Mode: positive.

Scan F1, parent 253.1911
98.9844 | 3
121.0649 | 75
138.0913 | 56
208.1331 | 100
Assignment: Composition C14H25N2O2+; not identified further. RT = 0.6 min.
Peak assignments: 121.0649 = C8H9O+ (loss of C6H16N2O); 138.0913 = C8H12NO+ (loss of C6H13NO); 208.1331 = C12H18NO2+ (loss of C2H7N)

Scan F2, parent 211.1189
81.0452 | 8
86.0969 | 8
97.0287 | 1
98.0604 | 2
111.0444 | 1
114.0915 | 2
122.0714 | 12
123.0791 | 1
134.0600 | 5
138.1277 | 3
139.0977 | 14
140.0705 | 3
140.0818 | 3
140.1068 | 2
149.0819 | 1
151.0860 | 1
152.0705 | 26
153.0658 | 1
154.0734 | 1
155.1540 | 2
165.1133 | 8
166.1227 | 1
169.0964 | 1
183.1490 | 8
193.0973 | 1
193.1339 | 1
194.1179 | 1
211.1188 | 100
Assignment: Likely formula C9H14N4O2 ([M+H]+, ion C9H15N4O2+). RT = 0.8 min.
Chance of each structure for C9H14N4O2 [M+H]+: Cc1ncc(CNC(=O)C(C)O)c(N)n1 (in silico) (0.19); something else (0.81)
Peak assignments: 81.0452 = C4H5N2+ (loss of C5H10N2O2); 86.0969 = C5H12N+ (loss of C4H3N3O2); 97.0287 = C5H5O2+ (loss of C4H10N4); 98.0604 = C5H8NO+ (loss of C4H7N3O); 111.0444 = C6H7O2+ (loss of C3H8N4); 114.0915 = C6H12NO+ (loss of C3H3N3O); 122.0714 = C6H8N3+ (loss of C3H7NO2); 134.0600 = C8H8NO+ (loss of CH7N3O); 139.0977 = C6H11N4+ (loss of C3H4O2); 140.0705 = C7H10NO2+ (loss of C2H5N3); 140.0818 = C6H10N3O+ (loss of C3H5NO); 140.1068 = C8H14NO+ (loss of CHN3O); 151.0860 = C8H11N2O+ (loss of CH4N2O); 152.0705 = C8H10NO2+ (loss of CH5N3); 165.1133 = C8H13N4+ (loss of CH2O2); 211.1188 = C9H15N4O2+ (precursor)

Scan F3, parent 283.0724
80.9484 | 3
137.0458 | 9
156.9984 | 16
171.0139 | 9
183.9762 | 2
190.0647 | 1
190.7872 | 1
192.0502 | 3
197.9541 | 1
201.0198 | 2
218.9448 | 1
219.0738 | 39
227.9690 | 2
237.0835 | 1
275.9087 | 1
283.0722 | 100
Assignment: Likely formula C10H16N2O4S ([M+Na]+, ion C10H16N2NaO4S+). Another ion of the same compound would help confirm this. RT = 1.0 min.
Peak assignments: 201.0198 = C6H10NaO4S+ (loss of C4H6N2); 219.0738 = C9H12N2NaO3+ (loss of CH4OS); 283.0722 = C10H16N2NaO4S+ (precursor)

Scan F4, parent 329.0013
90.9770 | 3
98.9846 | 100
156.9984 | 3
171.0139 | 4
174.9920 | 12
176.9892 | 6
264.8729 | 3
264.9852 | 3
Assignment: Likely formula C10H14N2O4S2 ([M+K]+, ion C10H14KN2O4S2+). RT = 1.0 min.
Peak assignments: 98.9846 = C2H4KO2+; 176.9892 = C6H6KN2S+ (loss of C4H8O4S)

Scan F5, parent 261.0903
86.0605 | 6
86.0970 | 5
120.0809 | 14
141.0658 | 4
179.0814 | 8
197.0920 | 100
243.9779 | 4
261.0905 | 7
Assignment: Likely formula C10H16N2O4S ([M+H]+, ion C10H17N2O4S+). RT = 1.1 min.
Peak assignments: 86.0605 = C4H8NO+ (loss of C6H9NO3S); 86.0970 = C5H12N+ (loss of C5H5NO4S); 120.0809 = C8H10N+ (loss of C2H7NO4S); 141.0658 = C6H9N2O2+ (loss of C4H8O2S); 179.0814 = C9H11N2O2+ (loss of CH6O2S); 197.0920 = C9H13N2O3+ (loss of CH4OS); 261.0905 = C10H17N2O4S+ (precursor)

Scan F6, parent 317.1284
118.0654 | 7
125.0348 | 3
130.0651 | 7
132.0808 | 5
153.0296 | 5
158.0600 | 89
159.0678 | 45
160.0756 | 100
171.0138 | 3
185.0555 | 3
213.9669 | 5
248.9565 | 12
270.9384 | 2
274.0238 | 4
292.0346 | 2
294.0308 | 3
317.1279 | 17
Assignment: Composition C20H17N2O2+; not identified further. RT = 1.2 min.
Chance of each structure for C20H16N2O2 [M+H]+: Oc1ccc2ccccc2c1NNc1c(O)ccc2ccccc12 (in silico) (0.13); 5-[2-(8-hydroxyquinolin-5-yl)ethyl]quinolin-8-ol, Oc1ccc(CCc2ccc(O)c3ncccc23)c2cccnc12 (0.09); something else (0.78)
Peak assignments: 118.0654 = C8H8N+ (loss of C12H9NO2); 130.0651 = C9H8N+ (loss of C11H9NO2); 132.0808 = C9H10N+ (loss of C11H7NO2); 158.0600 = C10H8NO+ (loss of C10H9NO); 159.0678 = C10H9NO+•; 160.0756 = C10H10NO+ (loss of C10H7NO); 317.1279 = C20H17N2O2+ (precursor)

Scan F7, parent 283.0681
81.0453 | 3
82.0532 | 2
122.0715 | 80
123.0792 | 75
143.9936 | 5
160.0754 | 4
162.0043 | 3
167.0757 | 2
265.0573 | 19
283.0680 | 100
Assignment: Likely formula C11H14N4OS2 ([M+H]+, ion C11H15N4OS2+). RT = 1.6 min.
Chance of each structure for C11H14N4OS2 [M+H]+: Cc1ncc(Cn2c(C)c(CO)sc2=S)c(N)n1 (in silico) (0.23); something else (0.77)
Peak assignments: 122.0715 = C6H8N3+ (loss of C5H7NOS2); 123.0792 = C6H9N3+•; 143.9936 = C5H6NS2+ (loss of C6H9N3O); 160.0754 = C10H10NO+ (loss of CH5N3S2); 265.0573 = C11H13N4S2+ (loss of H2O); 283.0680 = C11H15N4OS2+ (precursor)

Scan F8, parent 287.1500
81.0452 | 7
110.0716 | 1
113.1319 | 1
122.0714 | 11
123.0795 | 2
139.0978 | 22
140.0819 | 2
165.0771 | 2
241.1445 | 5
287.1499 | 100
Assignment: Likely formula C15H18N4O2 ([M+H]+, ion C15H19N4O2+). RT = 2.0 min.
Chance of each structure for C15H18N4O2 [M+H]+: Cc1ncc(CNC(=O)C(O)Cc2ccccc2)c(N)n1 (in silico) (0.23); something else (0.77)
Peak assignments: 81.0452 = C4H5N2+; 110.0716 = C5H8N3+ (loss of C10H11NO2); 122.0714 = C6H8N3+ (loss of C9H11NO2); 139.0978 = C6H11N4+ (loss of C9H8O2); 140.0819 = C6H10N3O+ (loss of C9H9NO); 165.0771 = C7H9N4O+ (loss of C8H10O); 241.1445 = C14H17N4+ (loss of CH2O2); 287.1499 = C15H19N4O2+ (precursor)

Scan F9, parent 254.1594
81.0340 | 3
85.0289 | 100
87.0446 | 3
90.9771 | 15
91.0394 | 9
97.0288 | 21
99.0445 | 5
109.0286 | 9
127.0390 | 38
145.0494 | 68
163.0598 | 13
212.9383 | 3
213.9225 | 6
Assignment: Likely formula C10H20O6 ([M+NH4]+, ion C10H24NO6+). RT = 2.2 min.
Chance of each structure for C10H20O6 [M+NH4]+: Butyl-a-glucopyranoside, CCCCOC1OC(CO)C(O)C(O)C1O (0.15); 2-butan-2-yloxy-6-(hydroxymethyl)oxane-3,4,5-triol, CCC(C)OC1OC(CO)C(O)C(O)C1O (0.09); 2-(hydroxymethyl)-6-(2-methylpropoxy)oxane-3,4,5-triol, CC(C)COC1OC(CO)C(O)C(O)C1O (0.07); n-butyl-beta-d-fructopyranoside, CCCCOC1(CO)OCC(O)C(O)C1O (0.03); something else (0.66)
Peak assignments: 85.0289 = C4H5O2+ (loss of C6H19NO4); 91.0394 = C3H7O3+ (loss of C7H17NO3); 97.0288 = C5H5O2+ (loss of C5H19NO4); 99.0445 = C5H7O2+ (loss of C5H17NO4); 109.0286 = C6H5O2+ (loss of C4H19NO4); 127.0390 = C6H7O3+ (loss of C4H17NO3)

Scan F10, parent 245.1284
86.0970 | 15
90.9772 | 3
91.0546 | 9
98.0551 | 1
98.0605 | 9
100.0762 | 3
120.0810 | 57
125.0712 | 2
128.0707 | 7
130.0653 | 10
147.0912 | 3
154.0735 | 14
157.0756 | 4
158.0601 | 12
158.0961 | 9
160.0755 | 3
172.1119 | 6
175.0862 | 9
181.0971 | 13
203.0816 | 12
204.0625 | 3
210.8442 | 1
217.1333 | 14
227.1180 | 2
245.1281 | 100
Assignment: Composition C14H17N2O2+; not identified further. RT = 2.3 min.
Peak assignments: 86.0970 = C5H12N+ (loss of C9H5NO2); 91.0546 = C7H7+ (loss of C7H10N2O2); 98.0605 = C5H8NO+ (loss of C9H9NO); 100.0762 = C5H10NO+ (loss of C9H7NO); 120.0810 = C8H10N+ (loss of C6H7NO2); 128.0707 = C6H10NO2+ (loss of C8H7N); 130.0653 = C9H8N+ (loss of C5H9NO2); 147.0912 = C9H11N2+ (loss of C5H6O2); 154.0735 = C7H10N2O2+•; 157.0756 = C10H9N2+ (loss of C4H8O2); 158.0601 = C10H8NO+ (loss of C4H9NO); 158.0961 = C11H12N+ (loss of C3H5NO2); 160.0755 = C10H10NO+ (loss of C4H7NO); 172.1119 = C12H14N+ (loss of C2H3NO2); 175.0862 = C10H11N2O+ (loss of C4H6O); 181.0971 = C9H13N2O2+ (loss of C5H4); 203.0816 = C11H11N2O2+ (loss of C3H6); 217.1333 = C13H17N2O+ (loss of CO); 245.1281 = C14H17N2O2+ (precursor)

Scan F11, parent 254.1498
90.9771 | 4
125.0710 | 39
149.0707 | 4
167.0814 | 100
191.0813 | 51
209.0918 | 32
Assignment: Tentative composition C12H20N3O3+. Another ion of the same compound would help confirm this. RT = 2.8 min.
Peak assignments: 125.0710 = C6H9N2O+ (loss of C6H11NO2); 167.0814 = C8H11N2O2+ (loss of C4H9NO); 191.0813 = C10H11N2O2+ (loss of C2H9NO); 209.0918 = C10H13N2O3+ (loss of C2H7N)

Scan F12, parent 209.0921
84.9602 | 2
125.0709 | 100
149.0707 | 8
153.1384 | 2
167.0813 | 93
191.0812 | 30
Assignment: Composition C10H13N2O3+; not identified further. RT = 2.8 min.
Peak assignments: 125.0709 = C6H9N2O+ (loss of C4H4O2); 149.0707 = C8H9N2O+ (loss of C2H4O2); 167.0813 = C8H11N2O2+ (loss of C2H2O); 191.0812 = C10H11N2O2+ (loss of H2O)

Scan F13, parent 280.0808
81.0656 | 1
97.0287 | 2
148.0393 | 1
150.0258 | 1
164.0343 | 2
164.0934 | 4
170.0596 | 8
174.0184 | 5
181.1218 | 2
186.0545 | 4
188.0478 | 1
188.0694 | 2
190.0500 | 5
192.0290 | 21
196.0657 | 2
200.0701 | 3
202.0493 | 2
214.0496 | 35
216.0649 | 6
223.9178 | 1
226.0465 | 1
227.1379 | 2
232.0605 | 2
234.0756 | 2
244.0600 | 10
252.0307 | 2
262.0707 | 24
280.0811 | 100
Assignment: Tentative composition C13H14NO6+. RT = 2.9 min.
Peak assignments: 97.0287 = C5H5O2+ (loss of C8H9NO4); 164.0343 = C8H6NO3+ (loss of C5H8O3); 170.0596 = C11H8NO+ (loss of C2H6O5); 186.0545 = C11H8NO2+ (loss of C2H6O4); 190.0500 = C10H8NO3+ (loss of C3H6O3); 192.0290 = C9H6NO4+ (loss of C4H8O2); 200.0701 = C12H10NO2+ (loss of CH4O4); 202.0493 = C11H8NO3+ (loss of C2H6O3); 214.0496 = C12H8NO3+ (loss of CH6O3); 216.0649 = C12H10NO3+ (loss of CH2O2 + H2O); 232.0605 = C12H10NO4+ (loss of CH4O2); 234.0756 = C12H12NO4+ (loss of CH2O2); 244.0600 = C13H10NO4+ (loss of 2 H2O); 262.0707 = C13H12NO5+ (loss of H2O); 280.0811 = C13H14NO6+ (precursor)

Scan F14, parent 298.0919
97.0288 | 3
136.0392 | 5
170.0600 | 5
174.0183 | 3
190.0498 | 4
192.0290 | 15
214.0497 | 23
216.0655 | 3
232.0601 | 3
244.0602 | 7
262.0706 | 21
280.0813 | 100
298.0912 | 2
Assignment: Likely formula C13H15NO7 ([M+H]+, ion C13H16NO7+). RT = 2.9 min.
Chance of each structure for C13H15NO7 [M+H]+: O=C(O)c1cccc2c1NC1OC(CO)C(O)CC1(O)O2 (in silico) (0.13); something else (0.87)
Peak assignments: 136.0392 = C7H6NO2+ (loss of C6H10O5); 170.0600 = C11H8NO+ (loss of C2H8O6); 190.0498 = C10H8NO3+ (loss of C3H8O4); 192.0290 = C9H6NO4+ (loss of C4H10O3); 214.0497 = C12H8NO3+ (loss of CH8O4); 244.0602 = C13H10NO4+ (loss of 3 H2O); 262.0706 = C13H12NO5+ (loss of 2 H2O); 280.0813 = C13H14NO6+ (loss of H2O); 298.0912 = C13H16NO7+ (precursor)

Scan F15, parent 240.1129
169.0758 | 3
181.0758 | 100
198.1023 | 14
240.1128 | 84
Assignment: Likely formula C14H13N3O ([M+H]+, ion C14H14N3O+). RT = 2.9 min.
Chance of each structure for C14H13N3O [M+H]+: CC(=O)NCc1nccc2c1[nH]c1ccccc12 (in silico) (0.10); N-(4-quinoxalin-6-ylbut-3-ynyl)acetamide, CC(=O)NCCC#Cc1ccc2nccnc2c1 (0.05); N-(4-quinoxalin-2-ylbut-3-ynyl)acetamide, CC(=O)NCCC#Cc1cnc2ccccc2n1 (0.04); something else (0.81)
Peak assignments: 181.0758 = C12H9N2+ (loss of C2H5NO); 198.1023 = C12H12N3+ (loss of C2H2O); 240.1128 = C14H14N3O+ (precursor)

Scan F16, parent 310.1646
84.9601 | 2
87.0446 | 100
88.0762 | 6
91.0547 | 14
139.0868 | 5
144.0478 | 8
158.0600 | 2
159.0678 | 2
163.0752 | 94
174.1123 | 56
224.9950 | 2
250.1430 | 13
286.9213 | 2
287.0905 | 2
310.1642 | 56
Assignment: Composition C16H24NO5+; not identified further. Likely class: Benzene and substituted derivatives. RT = 3.1 min.
Peak assignments: 87.0446 = C4H7O2+; 88.0762 = C4H10NO+; 91.0547 = C7H7+; 163.0752 = C10H11O2+ (loss of C6H13NO3); 174.1123 = C8H16NO3+ (loss of C8H8O2); 250.1430 = C14H20NO3+ (loss of C2H4O2); 310.1642 = C16H24NO5+ (precursor)

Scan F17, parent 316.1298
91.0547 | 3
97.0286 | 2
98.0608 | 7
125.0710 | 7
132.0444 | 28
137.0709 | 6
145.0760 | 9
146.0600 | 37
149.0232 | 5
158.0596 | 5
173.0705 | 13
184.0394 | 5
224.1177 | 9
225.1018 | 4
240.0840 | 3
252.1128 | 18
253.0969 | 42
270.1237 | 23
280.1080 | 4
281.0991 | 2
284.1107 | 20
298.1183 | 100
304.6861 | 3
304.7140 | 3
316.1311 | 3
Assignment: Likely formula C16H17N3O4 ([M+H]+, ion C16H18N3O4+). RT = 3.1 min.
Chance of each structure for C16H17N3O4 [M+H]+: Asperochramide D, O=C1NC(CC2(O)C(=O)Nc3ccccc32)C(=O)N2CCCC12 (0.34); O=C1C2CC3(O)c4cccc(O)c4NC3N2C(=O)C2CCCN12 (in silico) (0.03); something else (0.63)
Peak assignments: 98.0608 = C5H8NO+; 125.0710 = C6H9N2O+ (loss of C10H9NO3); 132.0444 = C8H6NO+ (loss of C8H12N2O3); 137.0709 = C7H9N2O+ (loss of C9H9NO3); 145.0760 = C9H9N2+ (loss of C7H9NO4); 146.0600 = C9H8NO+ (loss of C7H10N2O3); 149.0232 = C8H5O3+ (loss of C8H13N3O); 158.0596 = C10H8NO+ (loss of C6H10N2O3); 173.0705 = C10H9N2O+ (loss of C6H9NO3); 184.0394 = C11H6NO2+ (loss of C5H12N2O2); 224.1177 = C14H14N3+ (loss of C2H4O4); 252.1128 = C15H14N3O+ (loss of CH2O2 + H2O); 253.0969 = C15H13N2O2+ (loss of CH5NO2); 270.1237 = C15H16N3O2+ (loss of CH2O2); 280.1080 = C16H14N3O2+ (loss of 2 H2O); 298.1183 = C16H16N3O3+ (loss of H2O); 316.1311 = C16H18N3O4+ (precursor)

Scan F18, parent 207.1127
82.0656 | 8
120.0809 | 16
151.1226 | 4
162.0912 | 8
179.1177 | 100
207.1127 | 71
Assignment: Composition C11H15N2O2+; not identified further. RT = 3.2 min.
Chance of each structure for C11H16N2O3 [M+H-H2O]+: O=C(O)C1CCCN1C(=O)C1=NCCCC1 (in silico) (0.13); something else (0.87)
Peak assignments: 82.0656 = C5H8N+ (loss of C6H7NO2); 120.0809 = C8H10N+ (loss of C3H5NO2); 162.0912 = C10H12NO+ (loss of CH3NO); 179.1177 = C10H15N2O+ (loss of CO); 207.1127 = C11H15N2O2+ (precursor)

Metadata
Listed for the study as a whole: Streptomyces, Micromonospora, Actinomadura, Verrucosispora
MS platform: Q Exactive
Preparation in this study: Strains grown 7 days in medium A1 at 30 C, broth extracted with EtOAc, dissolved in MeOH at 2 mg/mL; Vanquish UHPLC, Kinetex C18 column, Q Exactive positive mode DDA.
Time: 7 days
Method: Q Exactive, C18, positive mode
Material: bacterial culture crude extract
Extract: ethyl acetate
Medium: medium A1
Strain: PTE-025
Data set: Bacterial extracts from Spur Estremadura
